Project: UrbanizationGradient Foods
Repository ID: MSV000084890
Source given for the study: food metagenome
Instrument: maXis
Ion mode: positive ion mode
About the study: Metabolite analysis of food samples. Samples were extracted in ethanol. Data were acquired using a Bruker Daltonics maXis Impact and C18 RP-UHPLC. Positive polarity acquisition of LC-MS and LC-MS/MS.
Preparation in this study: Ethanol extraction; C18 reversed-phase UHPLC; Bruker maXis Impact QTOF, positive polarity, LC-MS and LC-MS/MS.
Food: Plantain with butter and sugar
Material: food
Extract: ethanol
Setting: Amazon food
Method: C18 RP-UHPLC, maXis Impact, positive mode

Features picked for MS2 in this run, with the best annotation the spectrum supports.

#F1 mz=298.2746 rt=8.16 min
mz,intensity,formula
85.1013,4,C6H13+
88.0760,100,C4H10NO+
89.0797,5,
95.0857,8,C7H11+
109.1014,5,C8H13+
298.2745,65,precursor
Interpretation: Ion C18H36NO2+, likely [M+H]+ of C18H35NO2; structure open.
Ranked candidates for C18H35NO2 [M+H]+: 1-morpholin-4-yltetradecan-1-one, CCCCCCCCCCCCCC(=O)N1CCOCC1 (0.36); something else (0.64)

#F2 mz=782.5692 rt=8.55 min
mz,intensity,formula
146.9819,11,C2H5NaO4P+
184.0737,100,
599.5018,7,
723.4918,6,C39H73NaO8P+
782.5699,11,precursor
Interpretation: Ion formula C42H82NNaO8P+; adduct and structure open.

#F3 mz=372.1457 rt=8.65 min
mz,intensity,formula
166.9853,9,
191.1429,19,C13H19O+
260.0207,41,C13H10NOS2+
261.0225,5,
262.0136,5,
316.0837,100,C17H18NOS2+
317.0867,22,
318.0796,11,
372.1458,64,precursor
Interpretation: Ion C21H26NOS2+, likely [M+H]+ of C21H25NOS2; structure open.
Ranked candidates for C21H25NOS2 [M+H]+: CC(C)(C)c1cc(Sc2nc3ccccc3s2)cc(C(C)(C)C)c1O (in silico) (0.19); CC(C)(C)c1cc(Sc2nc3ccccc3s2)c(O)c(C(C)(C)C)c1 (in silico) (0.04); something else (0.77)

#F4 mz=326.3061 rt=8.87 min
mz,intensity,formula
70.0658,4,C4H8N+
85.1016,4,C6H13+
88.0760,90,C4H10NO+
89.0791,4,
95.0858,6,C7H11+
326.3059,100,precursor
Interpretation: Ion formula C20H40NO2+; adduct and structure open.

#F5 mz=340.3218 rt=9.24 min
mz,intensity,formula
70.0654,5,C4H8N+
85.1017,4,C6H13+
88.0760,100,C4H10NO+
89.0787,5,
95.0856,6,C7H11+
109.1006,4,C8H13+
340.3217,79,precursor
Interpretation: Ion C21H42NO2+, likely [M+H]+ of C21H41NO2; structure open.
Ranked candidates for C21H41NO2 [M+H]+: 1-morpholin-4-ylheptadecan-1-one, CCCCCCCCCCCCCCCCC(=O)N1CCOCC1 (0.28); something else (0.72)

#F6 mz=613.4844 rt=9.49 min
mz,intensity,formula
95.0856,13,C7H11+
109.1016,13,C8H13+
121.1016,13,C9H13+
133.1010,11,C10H13+
135.1170,13,C10H15+
147.1164,14,C11H15+
149.1325,10,C11H17+
159.1172,12,C12H15+
161.1327,12,C12H17+
173.1326,13,C13H17+
259.2059,14,C18H27O+
261.2218,23,C18H29O+
333.2439,10,C21H33O3+
335.2585,46,C21H35O3+
336.2623,10,
337.2743,15,C21H37O3+
595.4741,19,C39H63O4+
613.4844,100,precursor
Interpretation: Ion formula C39H65O5+; adduct and structure open.

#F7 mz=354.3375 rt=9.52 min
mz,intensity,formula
88.0760,88,C4H10NO+
89.0793,4,
95.0858,5,C7H11+
354.3373,100,precursor
Interpretation: Ion formula C22H44NO2+; adduct and structure open.

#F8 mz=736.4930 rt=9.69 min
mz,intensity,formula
121.1014,6,C9H13+
135.1168,5,C10H15+
184.0735,50,C5H15NO4P+
261.2216,6,C18H29O+
304.2644,6,C20H34NO+
335.2591,6,C21H35O3+
595.4732,100,C39H63O4+
596.4766,45,
597.4792,9,
Interpretation: Ion formula C41H71NO8P+; adduct and structure open. Likely class: Glycerophospholipids.

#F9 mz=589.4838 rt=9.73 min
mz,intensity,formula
81.0697,17,C6H9+
95.0853,24,C7H11+
107.0856,14,C8H11+
109.1010,16,C8H13+
121.1011,21,C9H13+
123.1168,14,C9H15+
133.1011,14,C10H13+
135.1171,27,C10H15+
149.1323,16,C11H17+
261.2216,66,C18H29O+
311.2586,100,C19H35O3+
312.2606,21,
335.2595,79,C21H35O3+
336.2659,14,
515.4473,16,C34H59O3+
571.4746,47,C37H63O4+
572.4757,17,
589.4824,70,precursor
Interpretation: Ion formula C37H65O5+; adduct and structure open. Likely class: Glycerolipids.

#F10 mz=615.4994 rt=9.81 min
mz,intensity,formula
95.0856,11,C7H11+
109.1009,14,C8H13+
121.1012,13,C9H13+
123.1172,10,C9H15+
135.1167,11,C10H15+
147.1166,13,C11H15+
149.1327,11,C11H17+
161.1323,10,C12H17+
163.1482,9,C12H19+
173.1334,9,C13H17+
261.2213,22,C18H29O+
335.2587,30,C21H35O3+
337.2740,40,C21H37O3+
338.2776,9,
523.4501,9,C36H59O2+
597.4869,23,C39H65O4+
598.4927,11,
615.4982,100,precursor
Interpretation: Ion formula C39H67O5+; adduct and structure open.

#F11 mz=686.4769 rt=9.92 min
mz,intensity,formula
95.0857,6,C7H11+
121.1002,4,
123.0411,7,
137.0582,5,
197.0803,5,C10H13O4+
209.0785,5,
211.2057,8,C14H27O+
223.0633,6,
285.2444,5,
329.1566,5,
341.0175,6,
341.1567,6,
355.0685,10,
359.0289,5,
367.1736,4,
545.4579,100,C35H61O4+
546.4601,38,
547.4648,7,
Interpretation: PE 32:3, C37H68NO8P, [M+H]+; phosphatidylethanolamine by its class-specific fragments.

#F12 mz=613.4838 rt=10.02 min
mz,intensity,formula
95.0860,12,C7H11+
109.1011,13,C8H13+
121.1015,10,C9H13+
133.1012,12,C10H13+
135.1167,12,C10H15+
147.1166,13,C11H15+
149.1325,11,C11H17+
159.1168,12,C12H15+
161.1321,11,C12H17+
173.1326,12,C13H17+
259.2062,12,C18H27O+
261.2212,25,C18H29O+
335.2585,42,C21H35O3+
336.2615,10,
337.2737,15,C21H37O3+
595.4727,19,C39H63O4+
596.4767,9,
613.4832,100,precursor
Interpretation: Ion formula C39H65O5+; adduct and structure open.

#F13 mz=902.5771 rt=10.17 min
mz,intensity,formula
188.0921,7,C8H14NO4+
220.0366,6,C7H11NO5P+
599.5040,100,C39H67O4+
600.5081,43,
601.5119,10,
818.5363,6,C46H77NO9P+
Interpretation: Ion formula C47H85NO13P+; adduct and structure open.

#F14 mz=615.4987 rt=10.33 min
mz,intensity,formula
81.0701,8,C6H9+
95.0853,11,C7H11+
107.0853,8,C8H11+
109.1010,10,C8H13+
121.1011,12,C9H13+
123.1172,10,C9H15+
135.1165,13,C10H15+
161.1331,8,C12H17+
261.2216,18,C18H29O+
329.1577,8,
335.2581,27,C21H35O3+
336.2607,8,
337.2745,27,C21H37O3+
339.2899,11,C21H39O3+
597.4891,19,C39H65O4+
598.4910,8,
613.5178,8,
615.4997,100,precursor
Interpretation: Ion formula C39H67O5+; adduct and structure open.

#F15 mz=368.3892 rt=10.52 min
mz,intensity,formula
123.0406,1,
123.0801,1,
130.1589,12,C8H20N+
131.1619,1,
144.1384,1,C8H18NO+
237.1102,1,
256.2634,5,C16H34NO+
257.2683,1,
312.3268,15,C20H42NO+
313.3299,4,
366.3713,2,
368.3893,100,precursor
Interpretation: Ion C24H50NO+, likely [M+H]+ of C24H49NO; structure open.
Ranked candidates for C24H49NO [M+H]+: N,N-dibutylhexadecanamide, CCCCCCCCCCCCCCCC(=O)N(CCCC)CCCC (0.29); CCCCCCCCCCCCCCCC(=O)N(CC(C)C)CC(C)C (in silico) (0.10); something else (0.61)

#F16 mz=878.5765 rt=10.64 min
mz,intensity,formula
175.1347,5,
188.0917,13,C8H14NO4+
239.2378,4,C16H31O+
575.5046,100,C37H67O4+
576.5084,39,
577.5124,9,
Interpretation: Ion C45H85NO13P+, likely [M+H]+ of C45H84NO13P; structure open.
Ranked candidates for C45H84NO13P [M+H]+: CCCCCC=CCC=CCCCCCCCC(=O)OC(COC(=O)CCCCCCCCCCCCCCC)COP(=O)(O)OCCNCC1(O)OCC(O)C(O)C1O (0.30); something else (0.70)

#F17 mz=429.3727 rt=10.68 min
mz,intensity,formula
137.0964,5,C9H13O+
149.0963,13,C10H13O+
163.1115,9,C11H15O+
164.0827,8,
165.0908,100,C10H13O2+
166.0947,11,
177.0900,13,C11H13O2+
191.1066,14,C12H15O2+
203.1066,7,C13H15O2+
205.1221,14,C13H17O2+
219.1389,8,C14H19O2+
429.3706,10,precursor
Interpretation: Ion formula C29H49O2+; adduct and structure open. Likely class: Prenol lipids.
Ranked candidates for C29H48O2 [M+H]+: Cc1c(C)c2c(c(C)c1O)CCC(C)(C=CCC(C)CCCC(C)CCCC(C)C)O2 (0.26); something else (0.74)

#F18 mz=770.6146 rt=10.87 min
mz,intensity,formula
233.2267,5,C17H29+
250.2539,11,C17H32N+
262.2529,100,C18H32N+
263.2562,21,
280.2643,12,C18H34NO+
328.3209,6,C20H42NO2+
560.5407,6,C37H70NO2+
572.5408,25,C38H70NO2+
573.5436,11,
574.5522,8,
590.5510,19,C38H72NO3+
591.5545,9,
752.6044,9,C44H82NO8+
753.6091,5,
Interpretation: Lipid HexCer 38:2;O3 (C44H83NO9, [M+H]+); chains and positions are not fixed.

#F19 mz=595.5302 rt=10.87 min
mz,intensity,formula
95.0860,12,C7H11+
109.1007,13,C8H13+
123.0418,9,
135.1152,6,
181.0855,7,C10H13O3+
223.0918,6,
237.1101,13,
239.2368,7,C16H31O+
257.2454,8,
265.2539,16,C18H33O+
310.3098,12,
313.2738,98,C19H37O3+
314.2782,20,
323.1485,8,
339.2899,100,C21H39O3+
340.2922,19,
577.5200,40,C37H69O4+
578.5224,16,
Interpretation: Ion formula probably C37H71O5+.

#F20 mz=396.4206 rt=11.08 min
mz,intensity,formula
130.1588,11,C8H20N+
131.1624,1,
284.2953,4,C18H38NO+
285.2982,1,
340.3578,13,C22H46NO+
341.3606,4,
396.4205,100,precursor
Interpretation: Ion C26H54NO+, likely [M+H]+ of C26H53NO; structure open.
Ranked candidates for C26H53NO [M+H]+: N,N-dibutyloctadecanamide, CCCCCCCCCCCCCCCCCC(=O)N(CCCC)CCCC (0.24); N,N-bis(2-methylpropyl)octadecanamide, CCCCCCCCCCCCCCCCCC(=O)N(CC(C)C)CC(C)C (0.21); N,N-di(butan-2-yl)octadecanamide, CCCCCCCCCCCCCCCCCC(=O)N(C(C)CC)C(C)CC (0.04); something else (0.51)

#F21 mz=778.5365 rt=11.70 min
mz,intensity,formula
123.0410,4,
167.9937,34,
184.0732,100,C5H15NO4P+
185.0759,6,
197.0791,5,
209.0776,4,
313.2759,6,
551.3273,5,
760.5001,6,
778.5389,12,precursor
Interpretation: PC 36:6, C44H76NO8P, [M+H]+; phosphatidylcholine by its class-specific fragments. Only the total of carbons and double bonds is known.

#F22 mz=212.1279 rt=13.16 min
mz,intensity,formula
91.0544,16,C7H7+
93.0700,26,C7H9+
95.0487,10,C6H7O+
95.0737,13,
96.0807,43,C6H10N+
97.0657,7,C6H9O+
110.0963,100,C7H12N+
111.0806,64,C7H11O+
112.0761,45,C6H10NO+
113.0606,12,C6H9O2+
135.0800,13,C9H11O+
137.0964,14,C9H13O+
138.0920,9,C8H12NO+
152.1071,29,C9H14NO+
153.0920,16,C9H13O2+
154.0900,7,
170.1172,8,C9H16NO2+
212.1278,20,precursor
Interpretation: Ion formula C11H18NO3+; adduct and structure open.
